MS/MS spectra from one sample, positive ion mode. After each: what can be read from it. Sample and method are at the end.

dict(title="S1", parentMz=281.0998, precursorCharge="1+", mz=[136.0617, 162.0414, 281.1012, 151.0602, 120.0650, 217.0723, 191.0808, 97.9893, 157.0331, 97.0976, 181.1579, 107.0887, 119.0321, 139.0906, 195.1767, 205.9610, 265.1053, 108.0832, 160.0292, 203.1084, 279.0921, 278.9124], rel=[100.0, 69.9, 41.1, 16.8, 12.2, 11.5, 7.9, 7.0, 7.0, 6.8, 6.5, 6.3, 5.8, 5.8, 5.8, 5.6, 5.6, 5.4, 5.4, 5.4, 5.4, 5.1], assignment=["", "C6H4N5O+", "C10H13N6O4+ precursor", "", "C4H10NO3+", "", "", "", "", "", "", "", "", "", "", "", "", "", "", "", "", ""])
Annotation: Ion C10H13N6O4+, likely [M+H]+ of C10H12N6O4; structure open. Elutes at 61 s.
Ranked candidates for C10H12N6O4 [M+H]+: 3-hydroxy-2-(7H-purin-6-ylcarbamoylamino)butanoic acid, CC(O)C(NC(=O)Nc1ncnc2nc[nH]c12)C(=O)O 0.37; 5-(6-aminopurin-9-yl)-3,4-dihydroxyoxolane-2-carboxamide, NC(=O)C1OC(n2cnc3c(N)ncnc32)C(O)C1O 0.04; CC(O)C(NC(=O)Nc1ncnc2[nH]ncc12)C(=O)O 0.04; not listed 0.55

dict(title="S2", parentMz=281.0993, precursorCharge="1+", mz=[136.0609, 162.0407, 281.0974, 93.0695, 81.0660, 263.0663, 83.0900, 279.1042, 119.0331, 157.0771, 182.0817, 136.9317, 279.2245, 87.0516, 151.0403, 125.0953, 174.0448, 221.2280, 153.1270, 211.0312, 129.0979, 130.0505], rel=[100.0, 60.7, 39.5, 8.7, 8.0, 8.0, 7.5, 7.5, 7.1, 7.1, 7.1, 6.8, 6.6, 6.4, 6.4, 6.1, 6.1, 6.1, 5.9, 5.9, 5.6, 5.6], assignment=["", "C6H4N5O+", "C10H13N6O4+ precursor", "", "", "", "", "", "C4H7O4+", "", "", "", "", "", "", "", "", "", "", "", "", "C5H8NO3+"])
Annotation: Ion C10H13N6O4+, likely [M+H]+ of C10H12N6O4; structure open. Elutes at 62 s.
Ranked candidates for C10H12N6O4 [M+H]+: 3-hydroxy-2-(7H-purin-6-ylcarbamoylamino)butanoic acid, CC(O)C(NC(=O)Nc1ncnc2nc[nH]c12)C(=O)O 0.14; not listed 0.86

dict(title="S3", parentMz=190.0503, precursorCharge="1+", mz=[190.0489, 162.0547, 144.0437, 167.9760, 163.0608, 146.0287, 115.0889, 138.0350, 187.0150, 109.0977, 148.9388, 143.9938, 84.9594, 133.0668, 162.0062, 163.0900], rel=[100.0, 57.4, 21.7, 8.2, 8.0, 7.0, 6.8, 6.8, 6.3, 5.7, 5.7, 5.3, 4.6, 4.4, 4.4, 4.4], assignment=["C10H8NO3+ precursor", "C9H8NO2+ (loss of CO)", "C9H6NO+ (loss of CH2O2)", "", "", "", "", "", "", "", "", "", "", "", "", ""])
Annotation: Ion C10H8NO3+, likely [M+H]+ of C10H7NO3; structure open. Elutes at 79 s.

dict(title="S4", parentMz=208.0600, precursorCharge="1+", mz=[162.0553, 190.0505, 208.0600, 163.0583], rel=[100.0, 23.6, 23.2, 7.5], assignment=["C9H8NO2+ (loss of CH2O2)", "C10H8NO3+ (loss of H2O)", "C10H10NO4+ precursor", ""])
Annotation: Ion C10H10NO4+, likely [M+H]+ of C10H9NO4; structure open. Elutes at 93 s.
Ranked candidates for C10H9NO4 [M+H]+: 2-(6-hydroxy-2-oxo-1,3-dihydroindol-3-yl)acetic acid, O=C(O)CC1C(=O)Nc2cc(O)ccc21 0.08; 2-(7-hydroxy-2-oxo-1,3-dihydroindol-3-yl)acetic acid, O=C(O)CC1C(=O)Nc2c(O)cccc21 0.07; 2-(5-hydroxy-2-oxo-1,3-dihydroindol-3-yl)acetic acid, O=C(O)CC1C(=O)Nc2ccc(O)cc21 (in silico) 0.05; not listed 0.80

dict(title="S5", parentMz=162.0543, precursorCharge="1+", mz=[162.0543, 116.0490, 144.0454, 134.0605, 139.9819, 117.9799, 145.0518, 118.0718, 115.0748, 137.9694], rel=[100.0, 19.7, 15.7, 11.6, 9.9, 6.7, 6.4, 5.2, 3.9, 3.9], assignment=["C9H8NO2+ precursor", "C8H6N+ (loss of CH2O2)", "C9H6NO+ (loss of H2O)", "C8H8NO+ (loss of CO)", "", "", "", "", "", ""])
Annotation: The ion is C9H8NO2+. Possibly formed in the source. Elutes at 93 s.

dict(title="S6", parentMz=318.1915, precursorCharge="1+", mz=[318.1909, 85.0273, 259.1176, 157.0855, 83.0842, 86.0962, 260.1216, 169.0962, 201.1289, 165.1074, 170.0603, 103.0422, 185.1070, 282.7312, 245.1140, 274.2926, 296.0346, 129.0795, 146.0794, 266.1242, 270.0782, 287.0893], rel=[100.0, 9.8, 9.5, 9.3, 7.3, 5.4, 5.3, 4.7, 4.2, 4.1, 4.1, 3.8, 3.8, 3.8, 3.7, 3.7, 3.6, 3.5, 3.5, 3.3, 3.3, 3.3], assignment=["C15H28NO6+ precursor", "C4H5O2+", "C12H19O6+ (loss of C3H9N)", "C8H13O3+", "", "C5H12N+", "", "", "C14H17O+", "", "C11H8NO+", "", "", "", "", "", "", "", "", "", "", ""])
Annotation: acylcarnitine; CAR 8:1;O2; C15H27NO6; [M+H]+. Elutes at 127 s.

dict(title="S7", parentMz=271.0324, precursorCharge="1+", mz=[156.0108, 271.0318, 92.0493, 108.0443, 157.0148, 116.0275, 158.0065], rel=[100.0, 37.9, 12.4, 10.0, 8.4, 8.2, 4.9], assignment=["C6H6NO2S+", "C9H11N4O2S2+ precursor", "C6H6N+", "C6H6NO+", "", "C3H6N3S+", ""])
Annotation: Putatively sulfamethizole (C9H10N4O2S2, [M+H]+): Cc1nnc(NS(=O)(=O)c2ccc(N)cc2)s1 Regioisomers cannot be ruled out by MS2. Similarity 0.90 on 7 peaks. Elutes at 131 s.

dict(title="S8", parentMz=271.0316, precursorCharge="1+", mz=[156.0110, 271.0318, 108.0436, 92.0491, 157.0134, 116.0272], rel=[100.0, 50.8, 13.3, 12.0, 8.9, 4.5], assignment=["C6H6NO2S+", "C9H11N4O2S2+ precursor", "C6H6NO+", "C6H6N+", "", "C3H6N3S+"])
Annotation: sulfamethizole, C9H10N4O2S2, [M+H]+, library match (level 2). SMILES Cc1nnc(NS(=O)(=O)c2ccc(N)cc2)s1 No standard was run, so an isomer is possible. Elutes at 133 s.

dict(title="S9", parentMz=271.0316, precursorCharge="1+", mz=[156.0113, 271.0317, 108.0442, 92.0495, 157.0136, 116.0283], rel=[100.0, 50.5, 12.7, 11.8, 6.1, 4.6], assignment=["C6H6NO2S+", "C9H11N4O2S2+ precursor", "C6H6NO+", "C6H6N+", "", "C3H6N3S+"])
Annotation: Neutral formula C9H10N4O2S2 ([M+H]+); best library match sulfamethizole, SMILES N(c1nnc(C)s1)S(=O)(=O)c1ccc(N)cc1. Elutes at 134 s.

dict(title="S10", parentMz=206.0809, precursorCharge="1+", mz=[206.0809, 130.0645, 188.0701, 160.0756, 146.0604, 118.0636, 170.0593, 132.0825, 189.0748, 131.0715, 117.0574, 188.1777, 146.0411, 85.0984, 161.0787, 129.0968, 184.9940, 185.0218, 105.0340, 118.0453, 127.0577, 204.1218], rel=[100.0, 54.5, 47.1, 29.5, 21.1, 15.7, 15.6, 10.9, 7.1, 6.7, 5.1, 3.1, 3.0, 2.7, 2.7, 2.5, 2.4, 2.3, 2.2, 2.2, 2.2, 2.2], assignment=["C11H12NO3+ precursor", "C9H8N+ indolylmethyl (quinolinium)", "C11H10NO2+ (loss of H2O)", "C10H10NO+ (loss of CH2O2)", "C9H8NO+ (loss of C2H4O2)", "", "C11H8NO+ (loss of 2 H2O)", "", "", "", "", "", "", "", "", "", "", "", "", "", "", ""])
Annotation: Putatively Indolelactic acid (C11H11NO3, [M+H]+): O=C(O)C(O)Cc1c[nH]c2ccccc12 Isomers are not excluded. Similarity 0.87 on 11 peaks. Elutes at 153 s.

dict(title="S11", parentMz=206.0806, precursorCharge="1+", mz=[206.0812, 188.0696, 160.0760, 130.0654, 118.0660, 146.0603, 170.0602, 132.0800, 144.0782, 131.0712, 117.0566, 115.0523, 189.0758], rel=[100.0, 60.5, 46.0, 27.8, 22.1, 15.1, 13.0, 5.1, 5.0, 4.7, 4.4, 4.3, 2.9], assignment=["C11H12NO3+ precursor", "C11H10NO2+ (loss of H2O)", "C10H10NO+ (loss of CH2O2)", "C9H8N+ indolylmethyl (quinolinium)", "C8H8N+ (loss of C3H4O3)", "C9H8NO+ (loss of C2H4O2)", "C11H8NO+ (loss of 2 H2O)", "C9H10N+ (loss of C2H2O3)", "", "", "", "", ""])
Annotation: [M+H]+ of Indolelactic acid (C11H11NO3); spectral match. O=C(O)C(O)Cc1c[nH]c2ccccc12. Elutes at 154 s.

dict(title="S12", parentMz=319.1654, precursorCharge="1+", mz=[166.0861, 194.0813, 148.0755, 301.1526, 319.1662, 273.1584, 291.1696, 134.0610, 195.0855, 124.0756, 149.0795, 302.1011, 176.0692, 136.0791, 177.0798, 274.1618, 150.0925, 256.0940, 302.1583, 194.1240, 132.0798, 178.0861], rel=[100.0, 96.4, 71.9, 67.2, 45.0, 29.3, 22.0, 17.1, 15.0, 14.0, 13.6, 13.2, 12.1, 10.3, 9.6, 9.3, 6.4, 6.1, 6.0, 5.9, 5.4, 5.0], assignment=["C9H12NO2+", "C10H12NO3+", "C9H10NO+", "C17H21N2O3+ (loss of H2O)", "C17H23N2O4+ precursor", "C16H21N2O2+ (loss of CH2O2)", "C16H23N2O3+ (loss of CO)", "C8H8NO+", "", "C7H10NO+", "", "", "", "", "", "", "C9H12NO+", "", "", "", "C9H10N+", "C10H12NO2+"])
Annotation: Ion C17H23N2O4+, likely [M+H]+ of C17H22N2O4; structure open. Elutes at 199 s.

dict(title="S13", parentMz=389.2712, precursorCharge="1+", mz=[371.2584, 353.2469, 354.2562, 335.2393, 387.2321, 372.2599, 211.1491, 157.1013, 171.1150, 185.1346, 182.1112, 121.1013, 155.0849, 143.0860, 198.1362, 145.1033, 237.1611, 317.2257, 299.2074, 355.2496, 225.1698, 109.0640], rel=[100.0, 76.9, 29.6, 25.2, 23.5, 21.2, 14.8, 13.7, 10.9, 10.9, 10.0, 9.4, 9.2, 8.2, 8.0, 7.9, 7.8, 7.7, 6.5, 6.3, 6.2, 6.0], assignment=["C24H35O3+ (loss of H2O)", "C24H33O2+ (loss of 2 H2O)", "", "C24H31O+ (loss of 3 H2O)", "", "", "C16H19+", "C12H13+", "", "", "", "C9H13+", "C12H11+", "C11H11+", "", "", "", "C24H29+ (loss of H8O4)", "", "", "", "C7H9O+"])
Annotation: The ion is C24H37O4+. Elutes at 217 s.

dict(title="S14", parentMz=371.2585, precursorCharge="1+", mz=[353.2477, 371.2578, 145.1010, 335.2421, 157.1029, 354.2542, 225.1675, 252.1864, 183.1172, 197.1359, 199.1458, 211.1505, 253.1967, 185.1291, 177.1253, 227.1435, 171.1162, 159.1059, 247.1658, 170.1051, 223.1441, 226.1739], rel=[100.0, 70.1, 23.9, 20.9, 19.9, 14.6, 12.6, 10.3, 9.9, 8.6, 7.7, 7.7, 7.6, 7.4, 6.7, 6.5, 6.4, 6.2, 5.9, 5.5, 5.4, 5.4], assignment=["C24H33O2+ (loss of H2O)", "C24H35O3+ precursor", "C11H13+", "", "", "", "", "", "C14H15+", "", "", "", "C19H25+", "", "", "C16H19O+", "C13H15+", "", "", "", "", ""])
Annotation: The ion is C24H35O3+. Elutes at 218 s.

dict(title="S15", parentMz=389.2692, precursorCharge="1+", mz=[371.2576, 353.2482, 372.2637, 354.2521, 335.2386, 145.1002, 387.2333, 336.2456, 185.1345, 157.1022, 299.2020, 303.2345, 245.1543, 373.2624, 121.1018, 181.1029, 169.0981, 211.1481, 133.1007, 230.1625, 199.1487, 271.1679], rel=[100.0, 80.3, 33.9, 25.4, 22.4, 12.1, 10.4, 9.3, 8.9, 8.4, 8.1, 7.7, 7.5, 7.1, 6.8, 6.8, 6.7, 6.7, 6.4, 6.4, 6.3, 6.3], assignment=["C24H35O3+ (loss of H2O)", "C24H33O2+ (loss of 2 H2O)", "", "", "C24H31O+ (loss of 3 H2O)", "C11H13+", "", "", "", "C12H13+", "C20H27O2+ (loss of C4H10O2)", "C20H31O2+ (loss of C4H6O2)", "C16H21O2+", "", "C9H13+", "", "", "C16H19+", "C10H13+", "", "C15H19+", "C18H23O2+"])
Annotation: The ion is C24H37O4+. Elutes at 218 s.

dict(title="S16", parentMz=389.2697, precursorCharge="1+", mz=[371.2570, 353.2477, 389.2640, 372.2620, 387.2305, 157.0988, 161.1340, 169.1041, 229.1617, 246.1559, 354.2505, 193.1229, 223.1536, 143.0875, 101.0596, 299.2018, 145.0986, 335.2433, 119.0858, 225.1613, 239.1848, 175.1075], rel=[100.0, 97.3, 38.9, 36.0, 29.2, 20.0, 13.0, 12.3, 12.1, 12.1, 11.6, 11.4, 11.1, 10.5, 10.3, 9.8, 9.6, 9.4, 9.3, 8.7, 8.6, 8.4], assignment=["C24H35O3+ (loss of H2O)", "C24H33O2+ (loss of 2 H2O)", "", "", "", "", "", "", "", "", "", "C12H17O2+", "", "", "C5H9O2+", "C20H27O2+ (loss of C4H10O2)", "", "", "C9H11+", "", "", ""])
Annotation: The ion is C24H37O4+. Elutes at 219 s.
Ranked candidates: CC(CCC(=O)O)C1CCC2C3C(O)C(O)C4CC(O)CCC4(C)C3CC(O)C12C as [M+H-2H2O]+ 0.07; 3,12-Diketocholanic acid, CC(CCC(=O)O)C1CCC2C3CCC4CC(=O)CCC4(C)C3CC(=O)C12C as [M+H]+ 0.04; 3beta,7alpha,12alpha-Trihydroxychol-5-en-24-oic Acid, CC(CCC(=O)O)C1CCC2C3C(O)C=C4CC(O)CCC4(C)C3CC(O)C12C as [M+H-H2O]+ 0.04; not listed 0.85

dict(title="S17", parentMz=288.2177, precursorCharge="1+", mz=[288.2173, 85.0283, 230.1445, 229.1435, 188.0789, 247.8925, 223.1209, 127.1122, 194.0607, 250.9400, 149.0115, 191.1066, 113.8669, 206.9921, 275.1681, 180.8854, 195.0010, 144.9497, 216.9979, 163.1092, 188.9856, 208.9454], rel=[100.0, 87.2, 26.7, 19.3, 9.6, 9.3, 9.0, 8.7, 8.7, 8.7, 8.4, 8.4, 8.0, 8.0, 8.0, 7.7, 7.7, 7.4, 7.4, 6.8, 6.4, 6.4], assignment=["C15H30NO4+ precursor", "C4H5O2+", "", "C12H21O4+ (loss of C3H9N)", "", "", "", "C8H15O+", "", "", "", "", "", "", "", "", "", "", "", "", "", ""])
Annotation: The ion is C15H30NO4+. Elutes at 219 s.

dict(title="S18", parentMz=371.2578, precursorCharge="1+", mz=[353.2464, 371.2590, 335.2361, 159.1194, 252.1893, 354.2493, 197.1303, 355.2617, 133.1001, 195.1375, 318.2328, 245.1560, 211.1521, 317.2225, 170.1067, 145.1035, 173.1301, 86.0954, 155.1095, 223.1515, 369.3407, 353.1714], rel=[100.0, 66.9, 24.4, 13.5, 10.0, 7.7, 6.5, 5.9, 5.8, 5.8, 5.6, 5.6, 5.4, 5.1, 4.9, 4.7, 4.7, 4.6, 4.5, 4.4, 4.4, 4.3], assignment=["C24H33O2+ (loss of H2O)", "C24H35O3+ precursor", "C24H31O+ (loss of 2 H2O)", "", "", "", "", "", "C10H13+", "C12H19O2+", "", "", "", "", "", "", "", "", "", "", "", ""])
Annotation: The ion is C24H35O3+. Elutes at 232 s.

dict(title="S19", parentMz=747.3801, precursorCharge="1+", mz=[355.2617, 373.2735, 356.2682, 374.2738, 357.2705, 391.2831, 337.2441, 254.2051, 248.1727, 392.2895], rel=[100.0, 56.5, 22.3, 20.0, 14.1, 7.0, 5.8, 4.8, 4.6, 4.5], assignment=["C24H35O2+", "C24H37O3+", "", "", "", "C24H39O4+", "", "", "", ""])
Annotation: Ion C36H59O16+, likely [M+H]+ of C36H58O16; structure open. Class: Steroids and steroid derivatives. Elutes at 233 s.
Ranked candidates for C36H58O16 [M+H]+: CC(CCC(=O)O)C1CCC2C3C(O)CC4CC(OC5OC(C(=O)O)C(OC6OC(CO)C(O)C(O)C6O)C(O)C5O)CCC4(C)C3CC(O)C12C (in silico) 0.09; CC(CCC(=O)O)C1CCC2C3C(O)CC4CC(OC5OC(C(=O)O)C(O)C(OC6OC(CO)C(O)C(O)C6O)C5O)CCC4(C)C3CC(O)C12C (in silico) 0.07; not listed 0.84

dict(title="S20", parentMz=747.3819, precursorCharge="1+", mz=[373.2752, 355.2634, 356.2687, 374.2784, 391.2859, 357.2622, 392.2881, 585.3410, 227.1388, 393.2856, 657.3206, 316.8376, 429.9524, 586.3300, 618.6417, 587.3179, 281.1272, 372.1422, 625.1609, 342.1434, 662.0075, 169.0951], rel=[100.0, 93.3, 62.6, 44.5, 32.6, 17.2, 14.3, 10.5, 10.1, 9.9, 9.9, 9.5, 8.6, 8.4, 7.6, 7.4, 6.9, 6.9, 6.9, 6.7, 6.7, 6.5], assignment=["C24H37O3+", "C24H35O2+", "", "", "C24H39O4+", "C20H37O5+", "", "C34H49O8+", "", "C20H41O7+", "", "", "", "", "", "C33H47O9+", "", "", "", "", "", ""])
Annotation: Ion C36H59O16+, likely [M+H]+ of C36H58O16; structure open. Elutes at 234 s.
Ranked candidates for C36H58O16 [M+H]+: CC(CCC(=O)O)C1CCC2C3C(O)CC4CC(OC5OC(C(=O)O)C(OC6OC(CO)C(O)C(O)C6O)C(O)C5O)CCC4(C)C3CC(O)C12C (in silico) 0.06; CC(CCC(=O)O)C1CCC2C3C(O)CC4CC(OC5OC(C(=O)O)C(O)C(O)C5OC5OC(CO)C(O)C(O)C5O)CCC4(C)C3CC(O)C12C (in silico) 0.03; CC(CCC(=O)O)C1CCC2C3C(O)CC4CC(OC5OC(C(=O)O)C(O)C(OC6OC(CO)C(O)C(O)C6O)C5O)CCC4(C)C3CC(O)C12C (in silico) 0.03; not listed 0.88

dict(title="S21", parentMz=389.2689, precursorCharge="1+", mz=[389.2684, 371.2581, 353.2475, 355.2591, 372.2622, 247.1680, 335.2382, 337.2527, 354.2528, 373.2710, 199.1467, 229.1514, 239.1776, 147.1184, 133.1031, 201.1563, 197.1324, 217.1592, 81.0722, 159.1181, 161.1348, 311.2067], rel=[100.0, 79.9, 68.2, 41.2, 30.7, 20.8, 19.6, 16.8, 15.9, 14.7, 12.1, 12.1, 11.5, 11.0, 10.1, 9.5, 9.1, 9.1, 8.9, 8.3, 8.2, 8.2], assignment=["C24H37O4+ precursor", "C24H35O3+ (loss of H2O)", "C24H33O2+ (loss of 2 H2O)", "", "", "C16H23O2+", "C24H31O+ (loss of 3 H2O)", "", "", "", "C15H19+", "", "", "", "", "", "C15H17+", "C15H21O+", "", "C12H15+", "", ""])
Annotation: The ion is C24H37O4+. Elutes at 237 s.

dict(title="S22", parentMz=389.2703, precursorCharge="1+", mz=[389.2702, 353.2453, 371.2601, 157.1025, 354.2523, 335.2371, 372.2637, 211.1488, 159.1102, 147.1156, 199.1455, 119.0839, 247.1714, 183.1177, 127.0763, 124.0718, 185.1320, 249.1814, 271.2039, 221.1367, 131.0879, 245.1537], rel=[100.0, 46.9, 39.6, 17.5, 15.7, 14.2, 13.4, 12.0, 10.6, 9.6, 8.1, 7.9, 7.5, 7.0, 6.8, 6.1, 6.1, 6.1, 6.1, 5.3, 4.9, 4.9], assignment=["C24H37O4+ precursor", "C24H33O2+ (loss of 2 H2O)", "C24H35O3+ (loss of H2O)", "C12H13+", "", "C24H31O+ (loss of 3 H2O)", "", "C16H19+", "", "C11H15+", "", "", "C16H23O2+", "C14H15+", "C7H11O2+", "", "C14H17+", "", "C19H27O+", "", "", "C16H21O2+"])
Annotation: The ion is C24H37O4+. Class: Steroids and steroid derivatives. Elutes at 245 s.

dict(title="S23", parentMz=466.3169, precursorCharge="1+", mz=[412.2858, 430.2972, 415.3202, 337.2494, 413.2918, 397.3071, 199.1478, 433.3353, 448.3026, 431.3127, 255.2091, 281.2338, 171.1179, 209.1321, 343.2637, 253.1926, 157.1027, 213.1616, 466.3111, 293.2384, 429.3070, 95.0860], rel=[100.0, 73.1, 56.7, 48.1, 39.4, 38.1, 25.8, 25.0, 21.3, 18.2, 15.4, 14.6, 14.1, 13.5, 11.9, 11.7, 11.5, 11.3, 11.3, 10.9, 10.4, 10.0], assignment=["C26H38NO3+ (loss of 3 H2O)", "C26H40NO4+ (loss of 2 H2O)", "", "", "", "", "C15H19+", "", "C26H42NO5+ (loss of H2O)", "", "C19H27+", "", "C13H15+", "C16H17+", "C23H35O2+", "", "", "", "C26H44NO6+ precursor", "", "", "C7H11+"])
Annotation: [M+H]+ of C26H43NO6: glycocholic acid, CC(CCC(=O)NCC(=O)O)C1CCC2C3C(O)CC4CC(O)CCC4(C)C3CC(O)C12C, or an isomer much like it. Elutes at 250 s.
Ranked candidates for C26H43NO6 [M+H]+: glycocholic acid, CC(CCC(=O)NCC(=O)O)C1CCC2C3C(O)CC4CC(O)CCC4(C)C3CC(O)C12C 0.20; CC(CCC(=O)NCC(=O)O)C1CCC2C3(O)CCC4CC(O)CCC4(C)C3CC(O)C12C 0.05; not listed 0.75

dict(title="S24", parentMz=587.2858, precursorCharge="1+", mz=[587.2833, 343.1656, 463.2106, 462.2014, 344.1712, 464.2155, 465.2319, 419.2168, 355.2664, 346.1899, 585.2727, 332.1750, 331.1670, 316.1456, 360.2057, 390.1826, 333.1812, 402.1824, 403.1880, 467.2366, 466.2196, 406.2175], rel=[100.0, 78.5, 32.6, 31.6, 28.0, 24.2, 18.3, 17.0, 15.5, 14.8, 12.9, 11.8, 11.7, 11.5, 9.5, 9.5, 8.5, 8.5, 8.4, 8.1, 7.1, 6.5], assignment=["C33H39N4O6+ precursor", "C19H23N2O4+", "C28H31O6+", "C26H28N3O5+", "", "C26H30N3O5+", "C29H29N4O2+", "C22H31N2O6+", "", "C22H24N3O+", "", "C21H22N3O+", "", "C20H18N3O+", "C23H26N3O+", "", "C18H25N2O4+", "C24H24N3O3+", "", "C30H31N2O3+", "", "C29H28NO+"])
Annotation: Ion C33H39N4O6+, likely [M+H]+ of C33H38N4O6; structure open. Elutes at 250 s.
Ranked candidates for C33H38N4O6 [M+H]+: C=CC1=C(C)C(Cc2[nH]c(C=c3[nH]c(=CC4=NC(=O)C(C)C4=CC)c(C)c3CCC(=O)O)c(CCC(=O)O)c2C)NC1=O 0.30; not listed 0.70

dict(title="S25", parentMz=587.2897, precursorCharge="1+", mz=[587.2863, 343.1664, 463.2104, 462.2067, 585.2682, 464.2158, 346.1939, 404.2018, 344.1726, 465.2243, 466.2323, 331.1716, 316.1508, 297.1279, 345.1768, 299.1375, 348.2036, 361.2036, 328.1541, 403.1900, 360.2061, 445.2074], rel=[100.0, 85.6, 73.6, 51.3, 35.3, 32.4, 30.5, 30.2, 29.8, 26.8, 16.6, 12.4, 11.5, 11.2, 10.8, 9.2, 9.2, 8.7, 8.6, 8.6, 8.0, 8.0], assignment=["C33H39N4O6+ precursor", "C19H23N2O4+", "C28H31O6+", "C31H28NO3+", "", "", "C22H24N3O+", "C29H26NO+", "", "C28H33O6+", "C26H32N3O5+", "C23H23O2+", "C13H22N3O6+", "C22H17O+", "", "", "", "", "C19H22NO4+", "C26H27O4+", "C23H26N3O+", "C22H29N4O6+"])
Annotation: Ion C33H39N4O6+, likely [M+H]+ of C33H38N4O6; structure open. Elutes at 252 s.
Ranked candidates for C33H38N4O6 [M+H]+: C=CC1=C(C)C(Cc2[nH]c(C=c3[nH]c(=CC4=NC(=O)C(C)C4=CC)c(C)c3CCC(=O)O)c(CCC(=O)O)c2C)NC1=O 0.30; not listed 0.70

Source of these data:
Sample origin: Homo sapiens
Mass spectrometer: impact
Study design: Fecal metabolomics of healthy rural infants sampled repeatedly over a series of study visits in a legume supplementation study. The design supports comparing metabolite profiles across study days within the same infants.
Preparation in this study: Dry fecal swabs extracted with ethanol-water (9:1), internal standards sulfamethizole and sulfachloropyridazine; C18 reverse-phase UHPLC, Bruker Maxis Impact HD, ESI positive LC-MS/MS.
Material: feces
Clinical group: healthy
Time: day 0
Method: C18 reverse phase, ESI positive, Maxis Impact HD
Extract: ethanol-water (9:1)
Dataset: Malawi Legume Study
Tags: Stool, metabolomics
